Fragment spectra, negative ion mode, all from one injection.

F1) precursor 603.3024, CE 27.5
59.0125|54; 71.0126|11; 89.0232|9; 101.0234|14; 113.0232|8; 163.1117|7; 185.1180|10 <C10H17O3->; 209.1178|19 <C12H17O3->; 245.1905|18 <C17H25O->; 253.0926|44 <C9H17O8->; 289.1810|100 <C18H25O3->; 290.1843|8; 307.1917|89 <C18H27O4->; 308.1951|8
Result: Ion formula C29H47O13-; adduct and structure open. (p = 0.95).

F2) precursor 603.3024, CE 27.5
59.0125|73; 71.0126|21; 89.0233|12; 101.0234|16; 163.1121|9 <C11H15O->; 171.1014|16; 185.1180|13 <C10H17O3->; 209.1176|25 <C12H17O3->; 211.1339|11 <C12H19O3->; 245.1913|23 <C17H25O->; 253.0924|45 <C9H17O8->; 289.1811|100 <C18H25O3->; 290.1847|12; 307.1915|90 <C18H27O4->
Result: Ion formula C29H47O13-; adduct and structure open. (p = 0.95).

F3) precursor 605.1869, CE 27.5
59.0126|66; 71.0127|27; 85.0281|16; 113.0233|22; 119.0494|22 <C8H7O->; 267.0704|17; 269.0459|100 <C15H9O5->; 327.1243|18 <C19H19O5->; 339.0868|18 <C19H15O6->; 353.0675|22 <C19H13O7->; 368.0894|20 <C20H16O7-•>; 371.1131|56 <C20H19O7->; 383.1136|73 <C21H19O7->; 401.1248|33 <C21H21O8->
Result: Ion formula C29H33O14-; adduct and structure open. (p = 0.98).

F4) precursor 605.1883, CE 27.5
59.0125|18; 119.0494|14 <C8H7O->; 121.0284|9; 175.0396|10 <C10H7O3->; 281.0813|12 <C17H13O4->; 297.0765|25 <C17H13O5->; 309.0770|39 <C18H13O5->; 309.1129|10 <C19H17O4->; 312.1006|26 <C18H16O5-•>; 324.1004|26 <C19H16O5-•>; 327.1236|100 <C19H19O5->; 339.1235|73 <C20H19O5->; 357.1339|9 <C20H21O6->; 383.1133|11 <C21H19O7->
Result: Likely formula C29H34O14 ([M-H]-, ion C29H33O14-). (p = 0.94).

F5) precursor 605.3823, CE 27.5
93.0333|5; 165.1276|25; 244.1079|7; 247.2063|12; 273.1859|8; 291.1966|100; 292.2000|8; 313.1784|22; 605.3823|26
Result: No annotation.

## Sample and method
Species named by the depositors: Sesbania cannabina
Acquired on: Q Exactive
Study: Reference metabolome of Sesbania cannabina, several tissues, redundant spectra removed
